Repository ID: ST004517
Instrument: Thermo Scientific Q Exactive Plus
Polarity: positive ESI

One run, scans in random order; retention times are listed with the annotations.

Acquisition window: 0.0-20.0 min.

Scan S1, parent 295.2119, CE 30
(59.050 100%) [C3H7O+] (117.091 27%) [C6H13O2+] (67.886 10%) (57.034 6%) [C3H5O+] (89.060 4%) [C4H9O2+] (103.076 3%) (84.081 3%) (175.133 3%) (73.029 3%) (101.060 3%) (67.890 2%) (87.044 2%) (77.060 2%)
Scan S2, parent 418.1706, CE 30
(237.076 100%) [C12H13O5+] (193.049 34%) [C10H9O4+] (295.081 15%) (383.134 13%) [C18H23O9+ loss of H2O + NH3] (251.055 9%) (149.023 9%) [C8H5O3+] (238.079 6%) (67.984 5%) (281.102 2%)
Scan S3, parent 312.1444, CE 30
(124.076 100%) [C7H10NO+] (312.144 37%) [C15H22NO6+ precursor] (166.086 28%) [C9H12NO2+] (294.133 28%) [C15H20NO5+ loss of H2O] (138.091 15%) [C8H12NO+] (234.113 13%) [C13H16NO3+ loss of C2H6O3] (276.123 12%) [C15H18NO4+ loss of 2 H2O] (59.050 10%) [C3H7O+] (206.118 5%) [C12H16NO2+] (248.128 4%) [C14H18NO3+ loss of CH2O2 + H2O] (193.050 4%) [C10H9O4+] (194.117 4%) (96.081 4%) (126.092 3%) (69.991 3%) (110.060 3%) (149.023 3%) (252.123 2%) (117.091 2%) (212.127 2%)
Scan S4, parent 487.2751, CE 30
(73.029 100%) [C3H5O2+] (89.060 60%) [C4H9O2+] (133.086 39%) (177.112 15%) [C8H17O4+] (205.107 10%) [C9H17O5+] (459.280 6%) [C20H43O11+ loss of CO] (87.044 5%) [C4H7O2+] (103.039 5%) [C4H7O3+] (126.012 4%) (444.046 4%) (69.048 3%) (142.032 3%) (487.273 3%) [C21H43O12+ precursor] (161.081 2%) (117.055 2%) (303.022 2%) (131.070 2%)
Scan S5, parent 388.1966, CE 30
(89.060 100%) [C4H9O2+] (103.039 76%) [C4H7O3+] (193.050 67%) [C10H9O4+] (388.196 50%) [C18H30NO8+ precursor] (116.071 43%) (87.044 36%) [C4H7O2+] (70.066 34%) (132.165 31%)
Scan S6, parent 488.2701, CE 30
(103.039 100%) [C4H7O3+] (89.060 97%) [C4H9O2+] (87.044 49%) [C4H7O2+] (133.086 48%) (177.112 22%) [C8H17O4+] (73.029 19%) [C3H5O2+] (59.050 14%) [C3H7O+] (221.138 10%) [C10H21O5+] (131.070 9%) [C6H11O3+] (147.065 9%) [C6H11O4+] (103.075 9%) [C5H11O2+] (80.055 8%) (191.091 6%) [C8H15O5+] (235.117 6%) [C10H19O6+] (73.065 5%) [C4H9O+] (109.057 5%) (199.126 5%) (102.068 5%) (107.070 4%) [C4H11O3+] (104.042 4%) (243.151 4%) (175.096 4%) (90.063 4%) (117.091 3%) (124.081 3%) (250.141 3%) (58.042 3%) (134.089 3%)
Scan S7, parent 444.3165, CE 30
(59.050 100%) [C3H7O+] (89.060 37%) [C4H9O2+] (117.091 30%) [C6H13O2+] (427.290 27%) [C20H43O9+ loss of NH3] (133.086 17%) (175.133 15%) [C9H19O3+] (237.076 14%) (87.044 13%) [C4H7O2+] (73.029 12%) [C3H5O2+] (195.123 11%) [C8H19O5+] (253.164 10%) [C11H25O6+] (233.175 8%) [C12H25O4+] (193.050 7%) (177.112 7%) [C8H17O4+] (103.039 6%) [C4H7O3+] (444.317 5%) [C20H46NO9+ precursor] (359.028 5%) (57.034 4%) [C3H5O+] (311.206 4%) [C14H31O7+] (290.103 3%) (428.292 3%) (91.058 3%) (320.113 3%) (369.248 2%) (80.055 2%) (131.070 2%) (103.075 2%)
Scan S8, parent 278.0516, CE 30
(74.006 100%) [C2H4NS+] (116.016 71%) [C4H6NOS+] (232.046 25%) [C9H14NO2S2+ loss of CH2O2] (149.023 24%) [C8H5O3+] (190.036 17%) [C7H12NOS2+ loss of C3H4O3] (88.022 14%) [C3H6NS+] (250.056 10%) [C9H16NO3S2+ loss of CO] (102.055 5%) [C4H8NO2+] (208.046 4%) (57.070 3%) (120.080 3%) (114.904 2%) (86.932 2%) (118.115 2%)
Scan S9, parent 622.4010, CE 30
(89.060 100%) [C4H9O2+] (133.086 44%) (622.402 22%) [C27H60NO14+ precursor] (87.044 20%) [C4H7O2+] (605.375 19%) [C27H57O14+ loss of NH3] (177.112 16%) [C8H17O4+] (547.331 15%) [C24H51O13+ loss of C3H9NO] (131.070 5%) [C6H11O3+] (59.050 5%) [C3H7O+] (221.139 4%) [C10H21O5+] (343.167 3%) (175.096 3%) (103.039 3%) (73.029 3%) (130.086 3%) (73.065 3%) (587.367 2%) (103.076 2%) (107.070 2%)
Scan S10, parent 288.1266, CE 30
(149.096 100%) [C10H13O+] (121.101 59%) [C9H13+] (181.068 58%) [C10H13OS+] (199.079 48%) [C10H15O2S+ loss of C3H7NO2] (93.070 48%) [C7H9+] (270.116 45%) [C13H20NO3S+ loss of H2O] (153.073 43%) [C9H13S+] (122.027 30%) [C3H8NO2S+] (95.085 26%) [C7H11+] (119.085 14%) [C9H11+] (167.107 14%) [C10H15O2+] (79.055 13%) [C6H7+] (131.085 9%) [C10H11+] (121.065 6%) [C8H9O+] (270.169 6%) (253.089 6%) [C13H17O3S+ loss of H2O + NH3] (91.055 6%) [C7H7+] (86.096 6%) [C5H12N+] (164.071 5%) [C9H10NO2+] (200.080 5%)
Scan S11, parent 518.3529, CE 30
(89.060 100%) [C4H9O2+] (87.044 59%) [C4H7O2+] (59.050 59%) [C3H7O+] (133.086 57%) (327.202 29%) [C14H31O8+] (501.327 22%) [C23H49O11+ loss of NH3] (117.091 19%) [C6H13O2+] (177.112 16%) [C8H17O4+] (518.355 13%) [C23H52NO11+ precursor] (68.019 12%) (73.029 11%) [C3H5O2+] (103.039 9%) [C4H7O3+] (385.242 9%) [C17H37O9+] (131.070 6%) [C6H11O3+] (299.061 6%) (80.055 6%) (73.065 5%) [C4H9O+] (443.285 5%) [C20H43O10+ loss of C3H9NO] (221.138 4%) [C10H21O5+] (102.068 4%) (501.806 4%) (175.133 4%) (90.063 4%) (502.332 3%) (243.151 3%) (57.034 3%) (99.081 2%) (300.817 2%)
Scan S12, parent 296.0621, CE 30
(162.022 100%) [C5H8NO3S+] (116.016 40%) [C4H6NOS+] (74.006 35%) [C2H4NS+] (250.056 21%) [C9H16NO3S2+ loss of CH2O2] (232.046 20%) [C9H14NO2S2+ loss of CH2O2 + H2O] (59.050 15%) [C3H7O+] (89.060 11%) [C4H9O2+] (251.185 10%) (120.996 8%) [C3H5O3S+] (120.011 7%) [C3H6NO2S+] (190.036 7%) [C7H12NOS2+] (117.091 7%) [C6H13O2+] (278.051 6%) [C10H16NO4S2+ loss of H2O] (133.086 6%) (88.022 4%) (130.050 3%) (163.025 3%) (208.047 3%) (73.029 3%) (80.055 3%) (102.055 3%) (175.133 2%) (131.070 2%) (84.045 2%)
Scan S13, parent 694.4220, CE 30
(694.424 100%) [C30H64NO16+ precursor] (103.039 68%) [C4H7O3+] (89.060 60%) [C4H9O2+] (133.086 39%) (87.044 24%) [C4H7O2+] (649.363 16%) [C28H57O16+ loss of C2H7N] (177.112 12%) [C8H17O4+] (191.091 11%) [C8H15O5+] (86.060 10%) (147.065 8%) [C6H11O4+] (131.070 5%) [C6H11O3+] (235.118 5%) [C10H19O6+] (59.050 4%) [C3H7O+] (256.290 3%) (183.886 3%) (242.208 3%)
Scan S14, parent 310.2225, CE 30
(59.050 100%) [C3H7O+] (131.070 84%) [C6H11O3+] (265.165 81%) [C12H25O6+ loss of C2H7N] (87.044 35%) [C4H7O2+] (89.060 34%) [C4H9O2+] (103.075 27%) [C5H11O2+] (101.060 23%) [C5H9O2+] (73.029 22%) [C3H5O2+] (133.086 15%) (117.091 14%) [C6H13O2+] (285.068 12%) (60.036 10%)
Scan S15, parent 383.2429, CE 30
(87.044 100%) [C4H7O2+] (89.060 75%) (347.222 34%) [C21H31O4+ loss of 2 H2O] (73.029 32%) [C3H5O2+] (133.086 28%) (329.212 25%) [C21H29O3+ loss of 3 H2O] (383.244 25%) [C21H35O6+ precursor] (101.060 21%) [C5H9O2+] (269.190 21%) [C19H25O+] (365.231 20%) [C21H33O5+ loss of H2O] (177.112 16%) (59.050 14%) [C3H7O+] (147.117 11%) [C11H15+] (102.068 10%) (251.180 9%) [C19H23+] (131.071 8%) [C6H11O3+] (311.200 7%) [C21H27O2+ loss of H8O4] (103.039 7%) [C4H7O3+] (135.116 6%) [C10H15+] (329.247 6%) (80.055 6%) (69.034 5%) [C4H5O+] (133.101 5%) (287.199 5%) (199.124 5%) (119.085 5%) [C9H11+] (348.228 5%) (163.112 4%) [C11H15O+]
Scan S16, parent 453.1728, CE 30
(453.173 100%) [C20H30NaO10+ precursor] (89.060 12%) [C4H9O2+] (133.086 7%) (73.029 4%) [C3H5O2+] (87.044 3%) [C4H7O2+] (221.138 3%) [C10H21O5+] (177.112 2%) [C8H17O4+] (80.055 2%) (199.126 2%) (435.778 1%) (178.114 1%) (124.081 1%) (90.063 1%) (155.099 1%) (102.067 1%) (59.050 1%) [C3H7O+] (107.070 1%) [C4H11O3+] (249.300 1%)
Scan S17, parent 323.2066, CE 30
(59.050 100%) [C3H7O+] (131.070 32%) [C6H11O3+] (117.091 22%) [C6H13O2+] (115.075 11%) [C6H11O2+] (67.988 9%) (57.034 5%) [C3H5O+] (175.133 4%) [C9H19O3+] (103.075 3%) (307.212 3%) (101.060 2%) (289.201 2%)
Scan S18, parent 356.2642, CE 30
(59.050 100%) [C3H7O+] (339.238 41%) [C16H35O7+ loss of NH3] (117.091 31%) [C6H13O2+] (89.060 14%) [C4H9O2+] (68.073 13%) (175.133 9%) [C9H19O3+] (98.096 8%) (239.175 5%) (193.050 5%) (295.083 4%) (281.195 4%) (211.181 3%) (87.044 3%) (116.070 3%) (223.154 3%) (107.070 3%) (57.034 3%) (340.242 3%) (233.174 3%) (147.102 2%) (140.985 2%) (86.097 2%)
Scan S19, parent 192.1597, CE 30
(74.060 100%) [C3H8NO+] (122.081 38%) [C4H12NO3+ loss of C5H10] (86.060 16%) [C4H8NO+] (192.159 14%) [C9H22NO3+ precursor] (149.023 13%) (58.066 12%) [C3H8N+] (56.050 11%) [C3H6N+] (87.068 11%) (104.071 11%) [C4H10NO2+ loss of C5H12O] (85.029 10%) [C4H5O2+] (95.086 6%) [C7H11+ loss of C2H11NO3] (164.106 3%) (144.102 3%) (69.070 3%) (109.102 2%) (107.086 2%) (67.055 2%) (81.070 2%) (59.050 2%)
Scan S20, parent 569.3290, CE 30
(101.071 100%) [C4H9N2O+] (339.166 95%) [C15H23N4O5+] (452.250 55%) [C21H34N5O6+] (183.113 48%) [C9H15N2O2+] (84.045 47%) [C4H6NO+] (86.097 34%) [C5H12N+] (211.108 30%) [C10H15N2O3+] (68.085 21%) (72.081 19%) [C4H10N+] (231.170 13%) [C11H23N2O3+] (569.324 12%) [C26H45N6O8+ precursor] (424.255 11%) [C20H34N5O5+] (228.134 10%) [C10H18N3O3+] (129.066 9%) [C5H9N2O2+] (118.086 8%) [C5H12NO2+] (340.168 7%) (197.129 7%) [C10H17N2O2+] (196.143 6%) (501.793 4%) (447.505 4%) (398.470 4%) (213.997 4%) (311.170 4%) (469.562 4%)
Scan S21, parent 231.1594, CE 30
(115.075 100%) [C6H11O2+] (97.065 60%) [C6H9O+] (57.034 54%) [C3H5O+] (174.128 49%) (186.091 23%) (69.070 17%) [C5H9+] (75.044 13%) [C3H7O2+] (59.050 10%) [C3H7O+] (74.006 9%) (90.861 8%) (134.086 8%) (153.155 7%) (79.887 6%) (81.070 6%) [C6H9+] (135.118 6%) [C10H15+ loss of C2H8O4]

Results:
S1 (295.2119): C14H31O6+; most likely C14H30O6 as [M+H]+. No structure assigned. Class: Organooxygen compounds. Observed at 469 s.
Candidates for C14H30O6 [M+H]+, with the chance of each: COCCOCCCOCCCOCCOCCOC (in silico): 0.08 | CC(O)COCC(C)OCCOC(C)COCC(C)O: 0.06 | CC(O)COC(C)COCCOCC(C)OCC(C)O: 0.05 | OCCCOCCCOCCCOCCOCCCO (in silico): 0.03 | not listed: 0.78
S2 (418.1706): C18H28NO10+; most likely C18H24O10 as [M+NH4]+. No structure assigned. Class: Benzene and substituted derivatives. Observed at 517 s.
S3 (312.1444): C15H22NO6+; most likely C15H21NO6 as [M+H]+. No structure assigned. Observed at 470 s.
S4 (487.2751): Tentative composition C21H43O12+. Observed at 443 s.
S5 (388.1966): Level 4: C18H30NO8+. Observed at 480 s.
S6 (488.2701): C20H42NO12+; most likely C20H38O12 as [M+NH4]+. No structure assigned. Class: Carboxylic acids and derivatives. Observed at 521 s.
Candidates for C20H38O12 [M+NH4]+, with the chance of each: COC(=O)CCOCCOCCOCCOCCOCCOCCOCCOCC(=O)O: 0.14 | CC(=O)OCCOCCOCCOCCOCCOCCOCCOCCOCC(=O)O: 0.14 | O=CCOCCOCCOCCOCCOCCOCCOCCOCCOCC(=O)O (in silico): 0.03 | not listed: 0.69
S7 (444.3165): C20H46NO9+; most likely C20H42O9 as [M+NH4]+. No structure assigned. Class: Organooxygen compounds. Observed at 523 s.
Candidates for C20H42O9 [M+NH4]+, with the chance of each: CC(CO)OCC(C)OCC(C)OCC(C)OCCOCCOCCOCCO (in silico): 0.17 | CC(O)COC(C)COC(C)COC(C)COCCOCCOCCOCCO (in silico): 0.03 | not listed: 0.80
S8 (278.0516): Tentative composition C10H16NO4S2+. Observed at 447 s.
S9 (622.4010): C27H60NO14+; most likely C27H56O14 as [M+NH4]+. No structure assigned. Class: Organooxygen compounds. Observed at 461 s.
Candidates for C27H56O14 [M+NH4]+, with the chance of each: COCCOCCOCCOCCOCCOCCOCCOCCOCCOCCOCCOCCOCCO: 0.30 | CC(O)COCCOCCOCCOCCOCCOCCOCCOCCOCCOCCOCCOCCO (in silico): 0.04 | not listed: 0.66
S10 (288.1266): The ion is C13H22NO4S+. Observed at 451 s.
S11 (518.3529): C23H52NO11+; most likely C23H48O11 as [M+NH4]+. No structure assigned. Class: Organooxygen compounds. Observed at 503 s.
Candidates for C23H48O11 [M+NH4]+, with the chance of each: CC(CO)OCC(C)OCC(C)OCCOCCOCCOCCOCCOCCOCCO (in silico): 0.16 | not listed: 0.84
S12 (296.0621): C10H18NO5S2+; most likely C10H17NO5S2 as [M+H]+. No structure assigned. Class: Carboxylic acids and derivatives. Observed at 446 s.
Candidates for C10H17NO5S2 [M+H]+, with the chance of each: CC(=O)NC(CSSCC(C)(C)C(=O)O)C(=O)O (in silico): 0.08 | CCC(CSSCC(NC(C)=O)C(=O)O)C(=O)O (in silico): 0.05 | not listed: 0.87
S13 (694.4220): C30H64NO16+; most likely C30H60O16 as [M+NH4]+. No structure assigned. Class: Carboxylic acids and derivatives. Observed at 448 s.
Candidates for C30H60O16 [M+NH4]+, with the chance of each: CCOC(=O)COCCOCCOCCOCCOCCOCCOCCOCCOCCOCCOCCOCCOCCO (in silico): 0.11 | COCCOCCOCCOCCOCCOCCOCCOCCOCCOCCOCCOCCOCCOCC(=O)OC: 0.04 | not listed: 0.85
S14 (310.2225): The ion is C14H32NO6+. Observed at 452 s.
S15 (383.2429): Tentative composition C21H35O6+. Class: Steroids and steroid derivatives. Observed at 462 s.
S16 (453.1728): C20H30NaO10+; most likely C20H30O10 as [M+Na]+. No structure assigned. Class: Benzene and substituted derivatives. This ion alone may not settle the call. Observed at 520 s.
S17 (323.2066): C15H31O7+; most likely C15H30O7 as [M+H]+. No structure assigned. Class: Organooxygen compounds. Observed at 532 s.
Candidates for C15H30O7 [M+H]+, with the chance of each: CC(O)COC(C)COC(C)COC(C)COC(C)C(=O)O (in silico): 0.16 | CC(O)COC(C)COC(C)COC(C)COCCC(=O)O: 0.03 | not listed: 0.81
S18 (356.2642): C16H38NO7+; most likely C16H34O7 as [M+NH4]+. No structure assigned. Class: Organooxygen compounds. Observed at 491 s.
Candidates for C16H34O7 [M+NH4]+, with the chance of each: CC(CO)OCC(C)OCC(C)OCC(C)OCCOCCO (in silico): 0.12 | COCC(O)COC(C)COC(C)COC(C)COC(C)CO: 0.05 | OCCCOCCCOCCCOCCCOCCOCCO (in silico): 0.04 | CC(O)COC(C)COC(C)COC(C)COCCOCCO: 0.03 | not listed: 0.76
S19 (192.1597): Tentative composition C9H22NO3+. Observed at 472 s.
S20 (569.3290): C26H45N6O8+; most likely C26H44N6O8 as [M+H]+. No structure assigned. Class: Polypeptides. Observed at 477 s.
Candidates for C26H44N6O8 [M+H]+, with the chance of each: CCC(C)C(NC(=O)C(CCC(N)=O)NC(=O)C(NC(=O)C1CCC(=O)N1)C(C)C)C(=O)NC(C(=O)O)C(C)C (in silico): 0.06 | CC(C)CC(NC(=O)C(CCC(N)=O)NC(=O)C(NC(=O)C1CCC(=O)N1)C(C)C)C(=O)NC(C(=O)O)C(C)C (in silico): 0.05 | not listed: 0.89
S21 (231.1594): The ion is C12H23O4+. Observed at 443 s.
